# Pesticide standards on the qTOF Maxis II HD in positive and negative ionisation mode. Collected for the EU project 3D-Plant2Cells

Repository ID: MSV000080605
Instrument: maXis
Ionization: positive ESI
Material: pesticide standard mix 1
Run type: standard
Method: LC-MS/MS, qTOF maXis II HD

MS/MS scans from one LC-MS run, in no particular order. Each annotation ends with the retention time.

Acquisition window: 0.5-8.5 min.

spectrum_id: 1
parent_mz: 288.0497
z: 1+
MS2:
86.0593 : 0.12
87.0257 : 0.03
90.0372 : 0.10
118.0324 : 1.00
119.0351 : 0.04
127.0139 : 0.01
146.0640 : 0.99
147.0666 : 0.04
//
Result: Putatively Vamidothion (C8H18NO4PS2, [M+H]+): S(CCSC(C)C(=O)NC)P(=O)(OC)OC. It comes off at 2.3 min.
Peaks:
m/z 146.0640 C6H12NOS+ (*CCSC(C)C(=O)NC)
m/z 118.0324 C4H8NOS+ (*SC(C)C(=O)NC)
m/z 90.0372 C3H8NS+
m/z 87.0257 C4H7S+
m/z 86.0593 C4H8NO+ (*C(C)C(=O)NC)

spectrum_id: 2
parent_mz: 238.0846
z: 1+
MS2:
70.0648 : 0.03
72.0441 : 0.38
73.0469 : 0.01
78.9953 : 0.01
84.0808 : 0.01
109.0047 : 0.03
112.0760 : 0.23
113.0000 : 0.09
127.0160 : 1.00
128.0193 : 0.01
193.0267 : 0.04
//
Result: Level 2: Dicrotophos | C8H16NO5P | [M+H]+ | COP(=O)(OC)OC(C)=CC(=O)N(C)C. It comes off at 2.2 min.
Peaks:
m/z 193.0267 C6H10O5P+ (C2H7N lost)
m/z 127.0160 C2H8O4P+
m/z 113.0000 CH6O4P+
m/z 112.0760 C6H10NO+ (*C(C)=CC(=O)N(C)C)
m/z 109.0047 C2H6O3P+
m/z 84.0808 C5H10N+
m/z 72.0441 C3H6NO+
m/z 70.0648 C4H8N+

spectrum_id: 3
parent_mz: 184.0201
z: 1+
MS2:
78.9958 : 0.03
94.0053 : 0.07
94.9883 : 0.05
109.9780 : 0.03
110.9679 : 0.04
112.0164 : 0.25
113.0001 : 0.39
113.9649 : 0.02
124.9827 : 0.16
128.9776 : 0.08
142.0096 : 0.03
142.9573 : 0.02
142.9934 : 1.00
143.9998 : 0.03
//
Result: Composition C4H11NO3PS+; not identified further. It comes off at 1.7 min.
Peaks:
m/z 142.9934 C2H8O3PS+ (C2H3N lost)
m/z 128.9776 CH6O3PS+ (C3H5N lost)
m/z 112.0164 CH7NO3P+ (C3H4S lost)

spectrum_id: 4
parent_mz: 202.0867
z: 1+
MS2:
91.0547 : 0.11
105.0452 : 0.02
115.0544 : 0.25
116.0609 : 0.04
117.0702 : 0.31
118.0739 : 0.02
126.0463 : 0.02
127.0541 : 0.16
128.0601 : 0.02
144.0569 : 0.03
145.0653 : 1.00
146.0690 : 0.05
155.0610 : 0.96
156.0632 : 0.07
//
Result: Composition C12H12NO2+; not identified further. Likely class: Naphthalenes. It comes off at 2.9 min.
Peaks:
m/z 145.0653 C10H9O+ (C2H3NO lost)
m/z 127.0541 C10H7+ (C2H5NO2 lost)
m/z 117.0702 C9H9+ (C3H3NO2 lost)
m/z 115.0544 C9H7+ (C3H5NO2 lost)
m/z 91.0547 C7H7+

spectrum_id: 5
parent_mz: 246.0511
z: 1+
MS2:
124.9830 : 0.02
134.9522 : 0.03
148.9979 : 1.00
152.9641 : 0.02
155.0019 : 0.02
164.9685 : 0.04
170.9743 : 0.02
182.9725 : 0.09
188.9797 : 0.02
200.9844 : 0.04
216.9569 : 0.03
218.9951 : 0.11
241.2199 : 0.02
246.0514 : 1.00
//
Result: Level 2: Monocrotophos | C7H14NO5P | [M+Na]+ | CNC(=O)C=C(C)OP(=O)(OC)OC. It comes off at 2.1 min.
Peaks:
m/z 246.0514 C7H14NNaO5P+ (precursor)
m/z 148.9979 C2H7NaO4P+ (C5H7NO lost)

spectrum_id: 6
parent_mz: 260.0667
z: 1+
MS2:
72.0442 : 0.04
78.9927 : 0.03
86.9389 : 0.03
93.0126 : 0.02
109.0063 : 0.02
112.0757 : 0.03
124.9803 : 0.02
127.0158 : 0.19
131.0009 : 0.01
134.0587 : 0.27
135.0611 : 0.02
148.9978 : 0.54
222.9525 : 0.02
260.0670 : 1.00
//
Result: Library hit: Dicrotophos; C8H16NO5P; [M+Na]+; COP(=O)(OC)OC(C)=CC(=O)N(C)C. It comes off at 2.2 min.
Peaks:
m/z 260.0670 C8H16NNaO5P+ (precursor)
m/z 148.9978 C2H7NaO4P+
m/z 134.0587 C6H9NNaO+
m/z 112.0757 C6H10NO+ (*C(C)=CC(=O)N(C)C)
m/z 72.0442 C3H6NO+

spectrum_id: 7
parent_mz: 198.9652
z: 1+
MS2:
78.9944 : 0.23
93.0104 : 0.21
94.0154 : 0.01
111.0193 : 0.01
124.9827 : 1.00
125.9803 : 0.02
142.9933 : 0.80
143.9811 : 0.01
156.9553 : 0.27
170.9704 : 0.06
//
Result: Composition C4H8O3PS2+; not identified further. May be an in-source fragment. It comes off at 2.5 min.

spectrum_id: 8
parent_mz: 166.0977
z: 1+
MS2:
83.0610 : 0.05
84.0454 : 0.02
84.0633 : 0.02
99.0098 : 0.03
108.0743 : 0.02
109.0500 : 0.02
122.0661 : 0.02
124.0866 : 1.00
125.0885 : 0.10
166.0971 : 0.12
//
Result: C8H12N3O+; most likely C8H11N3O as [M+H]+. No structure assigned. It comes off at 5.8 min.
Candidates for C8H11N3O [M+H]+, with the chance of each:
N-(2,5-dimethylpyrimidin-4-yl)acetamide, CC(=O)Nc1nc(C)ncc1C (in silico) (0.08)
N-(2,6-dimethylpyrimidin-4-yl)acetamide, CC(=O)Nc1cc(C)nc(C)n1 (in silico) (0.06)
N-(4,6-dimethylpyrimidin-2-yl)acetamide, CC(=O)Nc1nc(C)cc(C)n1 (0.06)
none of these (0.80)
Peaks:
m/z 166.0971 C8H12N3O+ (precursor)
m/z 124.0866 C6H10N3+ (C2H2O lost)
m/z 83.0610 C4H7N2+ (C4H5NO lost)

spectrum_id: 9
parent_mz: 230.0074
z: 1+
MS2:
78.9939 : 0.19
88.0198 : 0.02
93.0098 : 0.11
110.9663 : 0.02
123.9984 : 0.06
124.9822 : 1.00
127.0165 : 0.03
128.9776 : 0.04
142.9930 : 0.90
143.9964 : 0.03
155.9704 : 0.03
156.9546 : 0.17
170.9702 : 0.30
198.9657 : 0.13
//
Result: Level 2: Dimethoate | C5H12NO3PS2 | [M+H]+ | CNC(=O)CSP(=S)(OC)OC. It comes off at 2.2 min.
Peaks:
m/z 198.9657 C4H8O3PS2+ (CH5N lost)
m/z 142.9930 C2H8O3PS+ (C3H5NS lost)
m/z 128.9776 CH6O3PS+

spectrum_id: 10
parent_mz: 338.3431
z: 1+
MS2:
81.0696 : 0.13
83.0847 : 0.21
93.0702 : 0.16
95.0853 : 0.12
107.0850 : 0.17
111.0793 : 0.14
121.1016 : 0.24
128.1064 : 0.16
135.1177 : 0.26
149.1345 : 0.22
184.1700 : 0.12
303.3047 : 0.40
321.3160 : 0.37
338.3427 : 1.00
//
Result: C22H44NO+; most likely C22H43NO as [M+H]+. No structure assigned. Likely class: Fatty Acyls. It comes off at 5.4 min.
Peaks:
m/z 338.3427 C22H44NO+ (precursor)
m/z 321.3160 C22H41O+ (NH3 lost)
m/z 303.3047 C22H39+ (H2O + NH3 lost)
m/z 184.1700 C11H22NO+
m/z 135.1177 C10H15+
m/z 128.1064 C7H14NO+
m/z 121.1016 C9H13+
m/z 107.0850 C8H11+
m/z 95.0853 C7H11+
m/z 93.0702 C7H9+
m/z 81.0696 C6H9+

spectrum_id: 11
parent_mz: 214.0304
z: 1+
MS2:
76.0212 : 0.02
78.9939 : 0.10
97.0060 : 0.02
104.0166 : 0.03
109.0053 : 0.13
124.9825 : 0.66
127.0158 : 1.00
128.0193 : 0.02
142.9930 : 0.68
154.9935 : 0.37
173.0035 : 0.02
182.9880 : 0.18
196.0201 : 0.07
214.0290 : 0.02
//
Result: Putatively Omethoate (C5H12NO4PS, [M+H]+): CNC(=O)CSP(=O)(OC)OC. It comes off at 1.9 min.
Peaks:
m/z 214.0290 C5H13NO4PS+ (precursor)
m/z 196.0201 C5H11NO3PS+ (H2O lost)
m/z 182.9880 C4H8O4PS+ (CH5N lost)
m/z 173.0035 C3H10O4PS+ (C2H3N lost)
m/z 154.9935 C3H8O3PS+ (C2H5NO lost)
m/z 142.9930 C2H8O3PS+ (C3H5NO lost)
m/z 127.0158 C2H8O4P+ (C3H5NS lost)
m/z 109.0053 C2H6O3P+
m/z 104.0166 C3H6NOS+
m/z 97.0060 CH6O3P+
m/z 76.0212 C2H6NS+

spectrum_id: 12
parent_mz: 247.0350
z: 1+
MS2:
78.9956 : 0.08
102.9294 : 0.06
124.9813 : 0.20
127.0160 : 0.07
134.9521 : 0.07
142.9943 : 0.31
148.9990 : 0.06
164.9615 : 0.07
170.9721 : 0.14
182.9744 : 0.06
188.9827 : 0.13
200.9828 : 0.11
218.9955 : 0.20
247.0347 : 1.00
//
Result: C5H12NO3PS2, seen as [M+NH4]+. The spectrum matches Dimethoate, CNC(=O)CSP(=S)(OC)OC (MSI level 2). It comes off at 2.4 min.

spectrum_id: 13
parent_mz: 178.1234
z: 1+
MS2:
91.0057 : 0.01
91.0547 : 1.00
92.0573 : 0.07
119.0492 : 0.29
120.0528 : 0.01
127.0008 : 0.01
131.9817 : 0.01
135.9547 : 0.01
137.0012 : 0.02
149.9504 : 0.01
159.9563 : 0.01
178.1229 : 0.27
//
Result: Composition C11H16NO+; not identified further. It comes off at 1.8 min.
Candidates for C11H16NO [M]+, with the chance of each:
(2-formylphenyl)methyl-trimethylazanium, C[N+](C)(C)Cc1ccccc1C=O (0.38)
(4-formylphenyl)methyl-trimethylazanium, C[N+](C)(C)Cc1ccc(C=O)cc1 (0.25)
trimethyl-(2-oxo-1-phenylethyl)azanium, C[N+](C)(C)C(C=O)c1ccccc1 (0.05)
trimethyl(phenacyl)azanium, C[N+](C)(C)CC(=O)c1ccccc1 (0.05)
none of these (0.27)
Peaks:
m/z 178.1229 C11H16NO+ (precursor)
m/z 119.0492 C8H7O+ (C3H9N lost)
m/z 91.0547 C7H7+ (C4H9NO lost)
